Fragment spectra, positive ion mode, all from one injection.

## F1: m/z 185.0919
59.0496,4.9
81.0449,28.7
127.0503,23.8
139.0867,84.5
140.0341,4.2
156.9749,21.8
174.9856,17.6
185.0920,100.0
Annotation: Likely formula C8H12N2O3 ([M+H]+, ion C8H13N2O3+). (p = 0.92). Retention 0.3 min.
Peak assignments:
59.0496 = C3H7O+ loss of C5H6N2O2
81.0449 = C4H5N2+ loss of C4H8O3
127.0503 = C5H7N2O2+ loss of C3H6O
139.0867 = C7H11N2O+ loss of CH2O2
140.0341 = C6H6NO3+ loss of C2H7N
185.0920 = C8H13N2O3+ precursor

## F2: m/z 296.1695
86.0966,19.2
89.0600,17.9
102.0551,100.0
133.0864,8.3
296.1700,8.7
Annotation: Likely formula C12H25NO7 ([M+H]+, ion C12H26NO7+). Likely class: Carboxylic acids and derivatives. (p = 0.99). Retention 1.3 min.
Peak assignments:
86.0966 = C5H12N+
89.0600 = C4H9O2+
102.0551 = C4H8NO2+ loss of C8H18O5
296.1700 = C12H26NO7+ precursor
Chance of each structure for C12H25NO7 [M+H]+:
CNC(=O)OCCOCCOCCOCCOCCO, p=0.16
NCC(=O)OCCOCCOCCOCCOCCO (in silico), p=0.14
NC(=O)COCCOCCOCCOCCOCCO, p=0.08
other, p=0.62

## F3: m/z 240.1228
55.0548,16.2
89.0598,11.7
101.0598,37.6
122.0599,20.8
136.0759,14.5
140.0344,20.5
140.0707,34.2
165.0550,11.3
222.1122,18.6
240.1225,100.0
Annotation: Likely formula C12H17NO4 ([M+H]+, ion C12H18NO4+). (p = 0.84). Retention 0.5 min.
Peak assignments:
55.0548 = C4H7+ loss of C8H11NO4
89.0598 = C4H9O2+ loss of C8H9NO2
101.0598 = C5H9O2+ loss of C7H9NO2
122.0599 = C7H8NO+ loss of C5H10O3
136.0759 = C8H10NO+ loss of C4H8O3
140.0344 = C6H6NO3+ loss of C6H12O
140.0707 = C7H10NO2+ loss of C5H8O2
165.0550 = C9H9O3+ loss of C3H9NO
222.1122 = C12H16NO3+ loss of H2O
240.1225 = C12H18NO4+ precursor

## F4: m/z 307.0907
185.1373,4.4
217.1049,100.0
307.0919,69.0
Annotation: Unassigned. Retention 0.5 min.

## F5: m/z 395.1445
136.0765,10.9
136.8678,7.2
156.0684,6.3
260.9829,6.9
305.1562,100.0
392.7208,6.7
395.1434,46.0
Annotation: Unassigned. Retention 1.3 min.

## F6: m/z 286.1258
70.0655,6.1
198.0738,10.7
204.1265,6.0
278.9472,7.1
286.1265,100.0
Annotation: Ion formula C11H21NNaO6+; adduct and structure open. (p = 0.93). Retention 1.5 min.
Peak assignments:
70.0655 = C4H8N+
198.0738 = C7H13NNaO4+ loss of C4H8O2
286.1265 = C11H21NNaO6+ precursor

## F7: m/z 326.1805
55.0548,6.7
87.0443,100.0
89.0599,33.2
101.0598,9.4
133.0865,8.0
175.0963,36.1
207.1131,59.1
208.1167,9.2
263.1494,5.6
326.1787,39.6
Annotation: Likely formula C13H24O8 ([M+NH4]+, ion C13H28NO8+). Likely class: Carboxylic acids and derivatives. (p = 0.92). Retention 1.9 min.
Peak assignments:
55.0548 = C4H7+
87.0443 = C4H7O2+
89.0599 = C4H9O2+
101.0598 = C5H9O2+
175.0963 = C8H15O4+ loss of C5H13NO4
263.1494 = C12H23O6+ loss of CH5NO2
326.1787 = C13H28NO8+ precursor
Chance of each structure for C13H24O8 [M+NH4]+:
O=CCOCCOCCOCCOCCOCCOC=O (in silico), p=0.12
CC(=O)OCCOCCOCCOCCOCCOC=O (in silico), p=0.09
other, p=0.79

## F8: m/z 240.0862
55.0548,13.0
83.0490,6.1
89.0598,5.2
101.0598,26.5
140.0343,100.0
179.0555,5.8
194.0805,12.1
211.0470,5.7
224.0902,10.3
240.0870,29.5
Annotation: Likely formula C11H13NO5 ([M+H]+, ion C11H14NO5+). Likely class: Pyridines and derivatives. (p = 0.90). Retention 0.4 min.
Peak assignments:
55.0548 = C4H7+ loss of C7H7NO5
83.0490 = C5H7O+ loss of C6H7NO4
89.0598 = C4H9O2+ loss of C7H5NO3
101.0598 = C5H9O2+ loss of C6H5NO3
140.0343 = C6H6NO3+ loss of C5H8O2
194.0805 = C10H12NO3+ loss of CH2O2
240.0870 = C11H14NO5+ precursor

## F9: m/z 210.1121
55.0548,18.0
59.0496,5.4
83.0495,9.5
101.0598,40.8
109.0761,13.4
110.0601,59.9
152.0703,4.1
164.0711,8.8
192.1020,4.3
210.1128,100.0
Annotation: Ion formula C11H16NO3+; adduct and structure open. (p = 0.99). Retention 0.4 min.
Peak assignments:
55.0548 = C4H7+ loss of C7H9NO3
59.0496 = C3H7O+ loss of C8H9NO2
83.0495 = C5H7O+ loss of C6H9NO2
101.0598 = C5H9O2+ loss of C6H7NO
110.0601 = C6H8NO+ loss of C5H8O2
152.0703 = C8H10NO2+ loss of C3H6O
164.0711 = C9H10NO2+ loss of C2H6O
192.1020 = C11H14NO2+ loss of H2O
210.1128 = C11H16NO3+ precursor
Chance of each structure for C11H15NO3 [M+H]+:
5-(4-methyl-2-oxo-1-pyridinyl)pentanoic acid, Cc1ccn(CCCCC(=O)O)c(=O)c1, p=0.06
5-(3-methyl-2-oxo-1-pyridinyl)pentanoic acid, Cc1cccn(CCCCC(=O)O)c1=O, p=0.04
other, p=0.90

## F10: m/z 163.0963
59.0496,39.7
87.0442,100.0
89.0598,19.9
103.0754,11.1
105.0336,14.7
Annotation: Ion formula C7H15O4+; adduct and structure open. (p = 1.00). Retention 0.5 min.
Peak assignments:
59.0496 = C3H7O+ loss of C4H8O3
87.0442 = C4H7O2+ loss of C3H8O2
89.0598 = C4H9O2+ loss of C3H6O2
103.0754 = C5H11O2+ loss of C2H4O2

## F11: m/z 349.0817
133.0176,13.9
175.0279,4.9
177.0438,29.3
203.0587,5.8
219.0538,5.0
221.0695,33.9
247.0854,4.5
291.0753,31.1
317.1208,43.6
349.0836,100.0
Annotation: No annotation. Retention 1.9 min.

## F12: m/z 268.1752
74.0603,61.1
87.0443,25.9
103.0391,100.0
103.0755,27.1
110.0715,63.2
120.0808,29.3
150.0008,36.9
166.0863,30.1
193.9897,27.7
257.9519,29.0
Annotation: Ion formula C11H26NO6+; adduct and structure open. (p = 0.99). Retention 1.0 min.
Peak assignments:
87.0443 = C4H7O2+ loss of C7H19NO4
103.0391 = C4H7O3+ loss of C7H19NO3
103.0755 = C5H11O2+ loss of C6H15NO4
166.0863 = C9H12NO2+ loss of C2H14O4

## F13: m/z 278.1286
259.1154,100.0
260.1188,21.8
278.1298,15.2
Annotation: No confident match or formula. Retention 1.1 min.

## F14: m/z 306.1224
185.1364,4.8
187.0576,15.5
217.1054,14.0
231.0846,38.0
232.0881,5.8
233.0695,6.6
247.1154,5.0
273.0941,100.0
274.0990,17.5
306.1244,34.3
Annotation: No annotation. Retention 1.2 min.

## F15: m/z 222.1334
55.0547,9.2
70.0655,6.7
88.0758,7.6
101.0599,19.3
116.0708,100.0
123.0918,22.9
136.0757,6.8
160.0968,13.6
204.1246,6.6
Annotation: Likely formula C9H19NO5 ([M+H]+, ion C9H20NO5+). (p = 0.78). Retention 0.4 min.
Peak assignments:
55.0547 = C4H7+ loss of C5H13NO5
70.0655 = C4H8N+ loss of C5H12O5
88.0758 = C4H10NO+ loss of C5H10O4
101.0599 = C5H9O2+ loss of C4H11NO3
116.0708 = C5H10NO2+ loss of C4H10O3
136.0757 = C8H10NO+ loss of CH10O4
160.0968 = C7H14NO3+ loss of C2H6O2

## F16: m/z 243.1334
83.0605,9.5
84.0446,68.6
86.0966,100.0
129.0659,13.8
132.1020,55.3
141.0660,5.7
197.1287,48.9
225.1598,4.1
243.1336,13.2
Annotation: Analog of Pyroglutamylvaline (CC(C)C(NC(=O)C1CCC(=O)N1)C(=O)O); mass difference +14.0157, +CH2. 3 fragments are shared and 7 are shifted. Formula C11H18N2O4, [M+H]+. Likely change: one more CH2 (methylated form or homolog). Treat the relationship as a lead only. Retention 0.6 min.
Peak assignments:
84.0446 = C4H6NO+ loss of C7H13NO3
86.0966 = C5H12N+ loss of C6H7NO4
129.0659 = C5H9N2O2+ loss of C6H10O2
132.1020 = C6H14NO2+ loss of C5H5NO2
197.1287 = C10H17N2O2+ loss of CH2O2
243.1336 = C11H19N2O4+ precursor

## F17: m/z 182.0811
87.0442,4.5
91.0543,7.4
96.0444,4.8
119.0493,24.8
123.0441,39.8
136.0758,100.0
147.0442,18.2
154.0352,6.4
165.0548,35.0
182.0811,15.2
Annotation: Level 2: Tyrosine | C9H11NO3 | [M+H]+ | NC(Cc1ccc(O)cc1)C(=O)O. Class: Carboxylic acids and derivatives. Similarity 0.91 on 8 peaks. Retention 0.4 min.
Peak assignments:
91.0543 = C7H7+ loss of C2H5NO3
119.0493 = C8H7O+ loss of CH5NO2
123.0441 = C7H7O2+ loss of C2H5NO
136.0758 = C8H10NO+ loss of CH2O2
147.0442 = C9H7O2+ loss of H2O + NH3
165.0548 = C9H9O3+ loss of NH3
182.0811 = C9H12NO3+ precursor

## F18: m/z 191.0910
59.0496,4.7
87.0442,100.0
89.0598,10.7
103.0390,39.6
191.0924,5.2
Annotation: Ion formula C8H15O5+; adduct and structure open. (p = 0.99). Retention 0.5 min.
Peak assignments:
59.0496 = C3H7O+ loss of C5H8O4
87.0442 = C4H7O2+ loss of C4H8O3
89.0598 = C4H9O2+ loss of C4H6O3
103.0390 = C4H7O3+ loss of C4H8O2
191.0924 = C8H15O5+ precursor
Chance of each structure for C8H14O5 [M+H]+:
2-(1,3-dioxolan-2-ylmethoxymethyl)-1,3-dioxolane, C1COC(COCC2OCCO2)O1, p=0.19
2-[2-[2-(2-hydroxyethoxy)ethenoxy]ethenoxy]ethanol, OCCOC=COC=COCCO, p=0.04
other, p=0.77

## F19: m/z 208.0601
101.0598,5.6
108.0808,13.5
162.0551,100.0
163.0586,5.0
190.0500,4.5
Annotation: Likely formula C10H9NO4 ([M+H]+, ion C10H10NO4+). (p = 0.91). Retention 0.6 min.
Peak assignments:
108.0808 = C7H10N+ loss of C3O4
162.0551 = C9H8NO2+ loss of CH2O2
190.0500 = C10H8NO3+ loss of H2O

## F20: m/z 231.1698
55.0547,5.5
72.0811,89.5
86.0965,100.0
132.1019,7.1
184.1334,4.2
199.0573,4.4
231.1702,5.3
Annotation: Formula C11H22N2O3, ion [M+H]+. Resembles ValylIsoleucine (CCC(C)C(NC(=O)C(N)C(C)C)C(=O)O) but not peak for peak; possibly an isomer. Alternative with the same formula: Leucylvaline (CC(C)CC(N)C(=O)NC(C(=O)O)C(C)C). Class: Carboxylic acids and derivatives. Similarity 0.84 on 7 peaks. Retention 0.8 min.
Peak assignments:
55.0547 = C4H7+ loss of C7H16N2O3
72.0811 = C4H10N+ loss of C7H13NO3
86.0965 = C5H12N+ loss of C6H11NO3
132.1019 = C6H14NO2+ loss of C5H9NO
231.1702 = C11H23N2O3+ precursor

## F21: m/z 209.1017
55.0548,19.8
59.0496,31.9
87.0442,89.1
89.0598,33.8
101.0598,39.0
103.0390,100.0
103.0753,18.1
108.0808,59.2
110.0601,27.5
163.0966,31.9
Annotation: Ion formula C8H17O6+; adduct and structure open. (p = 0.97). Retention 0.5 min.
Peak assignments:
55.0548 = C4H7+ loss of C4H10O6
59.0496 = C3H7O+ loss of C5H10O5
87.0442 = C4H7O2+ loss of C4H10O4
89.0598 = C4H9O2+ loss of C4H8O4
101.0598 = C5H9O2+ loss of C3H8O4
103.0390 = C4H7O3+ loss of C4H10O3
103.0753 = C5H11O2+ loss of C3H6O4
163.0966 = C7H15O4+ loss of CH2O2

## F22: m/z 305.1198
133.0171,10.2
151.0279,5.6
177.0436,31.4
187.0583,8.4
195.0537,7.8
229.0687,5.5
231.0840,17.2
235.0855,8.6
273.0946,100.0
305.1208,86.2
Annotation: No confident match or formula. Retention 1.0 min.

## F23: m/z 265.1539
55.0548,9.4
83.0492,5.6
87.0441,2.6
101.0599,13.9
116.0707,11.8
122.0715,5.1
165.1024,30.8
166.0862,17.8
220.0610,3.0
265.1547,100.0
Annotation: Ion formula C14H21N2O3+; adduct and structure open. (p = 0.99). Retention 0.6 min.
Peak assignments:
55.0548 = C4H7+
83.0492 = C5H7O+ loss of C9H14N2O2
87.0441 = C4H7O2+ loss of C10H14N2O
101.0599 = C5H9O2+ loss of C9H12N2O
116.0707 = C5H10NO2+ loss of C9H11NO
165.1024 = C9H13N2O+ loss of C5H8O2
166.0862 = C9H12NO2+ loss of C5H9NO
265.1547 = C14H21N2O3+ precursor

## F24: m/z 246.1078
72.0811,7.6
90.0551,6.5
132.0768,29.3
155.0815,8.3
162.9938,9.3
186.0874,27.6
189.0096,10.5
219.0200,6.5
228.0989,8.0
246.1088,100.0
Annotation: Ion formula C9H16N3O5+; adduct and structure open. (p = 0.97). Retention 0.3 min.
Peak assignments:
72.0811 = C4H10N+ loss of C5H6N2O5
90.0551 = C3H8NO2+ loss of C6H8N2O3
132.0768 = C4H10N3O2+ loss of C5H6O3
155.0815 = C7H11N2O2+ loss of C2H5NO3
186.0874 = C7H12N3O3+ loss of C2H4O2
228.0989 = C9H14N3O4+ loss of H2O
246.1088 = C9H16N3O5+ precursor

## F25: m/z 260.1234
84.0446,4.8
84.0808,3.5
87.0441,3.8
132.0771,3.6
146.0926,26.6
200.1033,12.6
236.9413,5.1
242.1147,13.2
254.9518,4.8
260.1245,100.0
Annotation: Ion formula C10H18N3O5+; adduct and structure open. (p = 0.98). Retention 0.3 min.
Peak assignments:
84.0446 = C4H6NO+ loss of C6H12N2O4
84.0808 = C5H10N+ loss of C5H8N2O5
87.0441 = C4H7O2+ loss of C6H11N3O3
132.0771 = C4H10N3O2+ loss of C6H8O3
146.0926 = C5H12N3O2+ loss of C5H6O3
200.1033 = C8H14N3O3+ loss of C2H4O2
242.1147 = C10H16N3O4+ loss of H2O
260.1245 = C10H18N3O5+ precursor

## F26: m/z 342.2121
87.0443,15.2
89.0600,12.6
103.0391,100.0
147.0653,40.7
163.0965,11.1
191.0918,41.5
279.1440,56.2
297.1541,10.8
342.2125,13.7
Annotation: Likely formula C14H28O8 ([M+NH4]+, ion C14H32NO8+). (p = 0.91). Retention 1.3 min.
Peak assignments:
87.0443 = C4H7O2+
89.0600 = C4H9O2+
103.0391 = C4H7O3+
147.0653 = C6H11O4+ loss of C8H21NO4
163.0965 = C7H15O4+ loss of C7H17NO4
279.1440 = C12H23O7+ loss of C2H9NO
297.1541 = C12H25O8+ loss of C2H7N
342.2125 = C14H32NO8+ precursor
Chance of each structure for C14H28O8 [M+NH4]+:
CCOC(=O)COCCOCCOCCOCCOCCO, p=0.07
CCOC(COCCOCCOCCOCC(=O)O)OCC (in silico), p=0.05
other, p=0.88

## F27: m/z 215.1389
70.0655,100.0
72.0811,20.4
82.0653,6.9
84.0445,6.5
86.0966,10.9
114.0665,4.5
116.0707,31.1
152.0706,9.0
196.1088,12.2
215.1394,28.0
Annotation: Ion formula C10H19N2O3+; adduct and structure open. Likely class: Carboxylic acids and derivatives. (p = 1.00). Retention 0.4 min.
Peak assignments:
70.0655 = C4H8N+ loss of C6H11NO3
72.0811 = C4H10N+ loss of C6H9NO3
82.0653 = C5H8N+ loss of C5H11NO3
84.0445 = C4H6NO+ loss of C6H13NO2
86.0966 = C5H12N+ loss of C5H7NO3
116.0707 = C5H10NO2+ loss of C5H9NO
152.0706 = C8H10NO2+ loss of C2H9NO
215.1394 = C10H19N2O3+ precursor

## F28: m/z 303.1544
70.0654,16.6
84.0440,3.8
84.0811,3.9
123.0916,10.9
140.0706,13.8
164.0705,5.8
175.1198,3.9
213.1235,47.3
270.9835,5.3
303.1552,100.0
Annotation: Ion formula C13H23N2O6+; adduct and structure open. (p = 0.93). Retention 0.3 min.
Peak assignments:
70.0654 = C4H8N+
84.0440 = C4H6NO+
84.0811 = C5H10N+
123.0916 = C7H11N2+ loss of C6H12O6
140.0706 = C7H10NO2+ loss of C6H13NO4
164.0705 = C9H10NO2+ loss of C4H13NO4
213.1235 = C10H17N2O3+ loss of C3H6O3
303.1552 = C13H23N2O6+ precursor

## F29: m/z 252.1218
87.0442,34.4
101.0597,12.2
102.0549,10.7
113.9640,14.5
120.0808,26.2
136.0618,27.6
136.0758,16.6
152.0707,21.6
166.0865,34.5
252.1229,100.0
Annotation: Ion formula C13H18NO4+; adduct and structure open. (p = 0.98). Retention 0.4 min.
Peak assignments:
87.0442 = C4H7O2+ loss of C9H11NO2
101.0597 = C5H9O2+ loss of C8H9NO2
102.0549 = C4H8NO2+ loss of C9H10O2
120.0808 = C8H10N+ loss of C5H8O4
136.0758 = C8H10NO+ loss of C5H8O3
152.0707 = C8H10NO2+ loss of C5H8O2
166.0865 = C9H12NO2+ loss of C4H6O2
252.1229 = C13H18NO4+ precursor

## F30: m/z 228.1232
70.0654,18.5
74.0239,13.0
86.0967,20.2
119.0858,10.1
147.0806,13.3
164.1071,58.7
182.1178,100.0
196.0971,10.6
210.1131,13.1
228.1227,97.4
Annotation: Likely formula C11H17NO4 ([M+H]+, ion C11H18NO4+). Likely class: Carboxylic acids and derivatives. (p = 0.96). Retention 0.6 min.
Peak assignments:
70.0654 = C4H8N+ loss of C7H10O4
74.0239 = C2H4NO2+ loss of C9H14O2
86.0967 = C5H12N+ loss of C6H6O4
119.0858 = C9H11+ loss of C2H7NO4
147.0806 = C10H11O+ loss of CH7NO3
164.1071 = C10H14NO+ loss of CH2O2 + H2O
182.1178 = C10H16NO2+ loss of CH2O2
196.0971 = C10H14NO3+ loss of CH4O
210.1131 = C11H16NO3+ loss of H2O
228.1227 = C11H18NO4+ precursor

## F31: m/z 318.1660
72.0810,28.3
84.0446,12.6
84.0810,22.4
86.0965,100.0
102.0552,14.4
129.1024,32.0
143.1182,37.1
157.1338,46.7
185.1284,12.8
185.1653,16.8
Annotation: Likely formula C13H23N3O6 ([M+H]+, ion C13H24N3O6+). (p = 0.95). Retention 0.5 min.
Peak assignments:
72.0810 = C4H10N+
84.0446 = C4H6NO+
84.0810 = C5H10N+
86.0965 = C5H12N+
102.0552 = C4H8NO2+
129.1024 = C6H13N2O+ loss of C7H11NO5
143.1182 = C7H15N2O+ loss of C6H9NO5
157.1338 = C8H17N2O+ loss of C5H7NO5
185.1284 = C9H17N2O2+ loss of C4H7NO4
185.1653 = C10H21N2O+ loss of C3H3NO5

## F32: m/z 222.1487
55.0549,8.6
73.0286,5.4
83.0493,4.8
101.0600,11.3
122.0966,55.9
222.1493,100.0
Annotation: Ion formula C13H20NO2+; adduct and structure open. (p = 1.00). Retention 1.2 min.
Peak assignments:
55.0549 = C4H7+ loss of C9H13NO2
73.0286 = C3H5O2+ loss of C10H15N
83.0493 = C5H7O+ loss of C8H13NO
101.0600 = C5H9O2+ loss of C8H11N
122.0966 = C8H12N+ loss of C5H8O2
222.1493 = C13H20NO2+ precursor

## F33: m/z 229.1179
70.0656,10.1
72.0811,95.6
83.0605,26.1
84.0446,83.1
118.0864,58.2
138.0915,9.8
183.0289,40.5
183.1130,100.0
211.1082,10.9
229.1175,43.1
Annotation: Ion formula C10H17N2O4+; adduct and structure open. Likely class: Carboxylic acids and derivatives. (p = 1.00). Retention 0.4 min.
Peak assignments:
70.0656 = C4H8N+ loss of C6H9NO4
72.0811 = C4H10N+ loss of C6H7NO4
83.0605 = C4H7N2+ loss of C6H10O4
84.0446 = C4H6NO+ loss of C6H11NO3
118.0864 = C5H12NO2+ loss of C5H5NO2
138.0915 = C8H12NO+ loss of C2H5NO3
183.1130 = C9H15N2O2+ loss of CH2O2
211.1082 = C10H15N2O3+ loss of H2O
229.1175 = C10H17N2O4+ precursor
Chance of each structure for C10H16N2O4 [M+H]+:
Pyroglutamylvaline, CC(C)C(NC(=O)C1CCC(=O)N1)C(=O)O, p=0.18
3-(3,6-dioxo-5-propan-2-ylpiperazin-2-yl)propanoic acid, CC(C)C1NC(=O)C(CCC(=O)O)NC1=O, p=0.03
other, p=0.79

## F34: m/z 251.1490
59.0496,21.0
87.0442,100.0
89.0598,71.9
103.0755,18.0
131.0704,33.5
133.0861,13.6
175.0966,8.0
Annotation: Likely formula C11H22O6 ([M+H]+, ion C11H23O6+). (p = 0.98). Retention 1.7 min.
Peak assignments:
59.0496 = C3H7O+ loss of C8H16O5
87.0442 = C4H7O2+ loss of C7H16O4
89.0598 = C4H9O2+ loss of C7H14O4
103.0755 = C5H11O2+ loss of C6H12O4
131.0704 = C6H11O3+ loss of C5H12O3
175.0966 = C8H15O4+ loss of C3H8O2
Chance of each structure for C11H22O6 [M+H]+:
methyl 3-[2-[2-(2-methoxyethoxy)ethoxy]ethoxy]propanoate, COCCOCCOCCOCCC(=O)OC, p=0.15
other, p=0.85

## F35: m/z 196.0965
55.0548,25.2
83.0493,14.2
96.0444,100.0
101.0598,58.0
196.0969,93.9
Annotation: Ion formula C10H14NO3+; adduct and structure open. (p = 0.99). Retention 0.4 min.
Peak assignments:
55.0548 = C4H7+ loss of C6H7NO3
83.0493 = C5H7O+ loss of C5H7NO2
96.0444 = C5H6NO+ loss of C5H8O2
101.0598 = C5H9O2+ loss of C5H5NO
196.0969 = C10H14NO3+ precursor
Chance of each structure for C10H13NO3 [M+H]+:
5-(4-oxo-1-pyridinyl)pentanoic acid, O=C(O)CCCCn1ccc(=O)cc1, p=0.14
O=C([O-])CCCC[n+]1cccc(O)c1 (in silico), p=0.03
other, p=0.83

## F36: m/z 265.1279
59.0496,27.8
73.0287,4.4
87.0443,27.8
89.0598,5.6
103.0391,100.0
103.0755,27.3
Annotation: Ion formula C11H21O7+; adduct and structure open. (p = 0.97). Retention 1.9 min.
Peak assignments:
59.0496 = C3H7O+
73.0287 = C3H5O2+ loss of C8H16O5
87.0443 = C4H7O2+ loss of C7H14O5
89.0598 = C4H9O2+ loss of C7H12O5
103.0391 = C4H7O3+ loss of C7H14O4
103.0755 = C5H11O2+ loss of C6H10O5
Chance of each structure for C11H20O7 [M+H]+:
1,3,6,9,12,15-hexaoxacycloheptadecan-4-one, O=C1COCCOCCOCCOCCOCO1, p=0.06
1,3,6,9,12,15-hexaoxacycloheptadecan-2-one, O=C1OCCOCCOCCOCCOCCO1, p=0.04
other, p=0.90

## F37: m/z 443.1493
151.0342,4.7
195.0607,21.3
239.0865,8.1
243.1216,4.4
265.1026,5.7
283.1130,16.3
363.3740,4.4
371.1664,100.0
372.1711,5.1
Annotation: No confident match or formula. Retention 2.0 min.

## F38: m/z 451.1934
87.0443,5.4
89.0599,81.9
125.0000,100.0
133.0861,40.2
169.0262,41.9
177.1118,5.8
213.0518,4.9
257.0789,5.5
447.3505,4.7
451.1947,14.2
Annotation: Likely formula C16H35O12P ([M+H]+, ion C16H36O12P+). Likely class: Organic phosphoric acids and derivatives. (p = 0.93). Retention 2.0 min.
Peak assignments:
87.0443 = C4H7O2+
89.0599 = C4H9O2+
125.0000 = C2H6O4P+
169.0262 = C4H10O5P+
213.0518 = C6H14O6P+
257.0789 = C8H18O7P+ loss of C8H18O5
451.1947 = C16H36O12P+ precursor
Chance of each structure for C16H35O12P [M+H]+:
O=P(O)(O)OCCOCCOCCOCCOCCOCCOCCOCCO (in silico), p=0.10
O=P(O)(OCCOCCOCCOCCO)OCCOCCOCCOCCO (in silico), p=0.06
other, p=0.84

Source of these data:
Sample origin: Homo sapiens
Instrument: Q Exactive
Preparation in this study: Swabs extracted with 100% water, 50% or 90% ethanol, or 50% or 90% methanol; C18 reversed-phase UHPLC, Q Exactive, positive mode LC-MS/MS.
Material: feces
Extract: 90% ethanol
Method: C18 RP-UHPLC Q Exactive positive
Swab type: S1
Data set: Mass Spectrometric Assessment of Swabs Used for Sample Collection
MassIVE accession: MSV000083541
